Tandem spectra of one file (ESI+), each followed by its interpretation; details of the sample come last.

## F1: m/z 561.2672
- 50-100%: 299.1714
- 10-50%: 129.1022,132.0655 [C5H10NO3+],225.1234 [C11H17N2O3+],242.1499 [C11H20N3O3+],300.1747,354.2138
- 0-10%: 110.0714 [C5H8N3+],127.0867 [C6H11N2O+],131.1179 [C6H15N2O+],212.1027 [C9H14N3O3+],280.1662 [C14H22N3O3+],282.1447 [C13H20N3O4+],317.1280
Result: The ion is C26H37N6O8+. This ion alone may not settle the call. Retention time: 112 s.

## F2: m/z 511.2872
- 50-100%: 155.0815 [C7H11N2O2+],187.1077 [C8H15N2O3+],244.1292 [C10H18N3O4+],511.2881 [precursor]
- 10-50%: 127.0866 [C6H11N2O+],129.1023,183.1492 [C10H19N2O+],212.1031 [C9H14N3O3+],229.1548 [C11H21N2O3+],240.1706 [C12H22N3O2+],250.1549 [C13H20N3O2+],268.1653 [C13H22N3O3+],297.1922,325.1870 [C15H25N4O4+]
Result: Likely formula C23H38N6O7 ([M+H]+, ion C23H39N6O7+). Likely class: Polypeptides. Retention time: 112 s.

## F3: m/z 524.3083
- 50-100%: 314.1711 [C14H24N3O5+]
- 10-50%: 211.1441 [C11H19N2O2+],217.1184 [C9H17N2O4+]
- 0-10%: 110.0714,120.0808,129.1022,183.1492 [C10H19N2O+],195.1129 [C10H15N2O2+],315.1746
Result: Likely formula C25H41N5O7 ([M+H]+, ion C25H42N5O7+). Likely class: Polypeptides. Retention time: 116 s.
Possible structures for C25H41N5O7 [M+H]+ (probability): CCC(C)C(NC(=O)C1CCCN1)C(=O)N1CCCC1C(=O)N1CCCC1C(=O)NC(C(=O)O)C(C)O (in silico) (0.16) | CC(C)CC(NC(=O)C1CCCN1)C(=O)N1CCCC1C(=O)N1CCCC1C(=O)NC(C(=O)O)C(C)O (in silico) (0.08) | other (0.76)

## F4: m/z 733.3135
- 50-100%: 127.0866 [C6H11N2O+],155.0815 [C7H11N2O2+],733.3128 [precursor]
- 10-50%: 129.1022,252.1343 [C12H18N3O3+],339.1666,378.1780 [C17H24N5O5+],396.1874,453.2090,572.2841,579.2408 [C25H35N6O10+],582.2681,600.2777,676.2943 [C30H42N7O11+ loss of C2H3NO]
Result: Likely formula C32H44N8O12 ([M+H]+, ion C32H45N8O12+). Likely class: Polypeptides. Retention time: 117 s.

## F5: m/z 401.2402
- 50-100%: 132.0656 [C5H10NO3+]
- 10-50%: 116.0707 [C5H10NO2+],129.1022,157.0973 [C7H13N2O2+],225.1598 [C12H21N2O2+],229.1548 [C11H21N2O3+],245.1498 [C11H21N2O4+],270.1813 [C13H24N3O3+],288.1553 [C12H22N3O5+]
- 0-10%: 132.1018 [C6H14NO2+],187.1078 [C8H15N2O3+],215.1391 [C10H19N2O3+],268.1657 [C13H22N3O3+],401.2386 [precursor]
Result: Likely formula C18H32N4O6 ([M+H]+, ion C18H33N4O6+). Retention time: 118 s.

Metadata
Source: Bacillus sp. OK077
Instrument: Q Exactive
Sample metadata: medium: R2A; method: C18 reverse phase, positive mode, Q Exactive; strain: Bacillus sp. OK077; material: culture supernatant; extract: methanol-water (1:1)
Data set: Populus trees 153 microbial isolates
Accession: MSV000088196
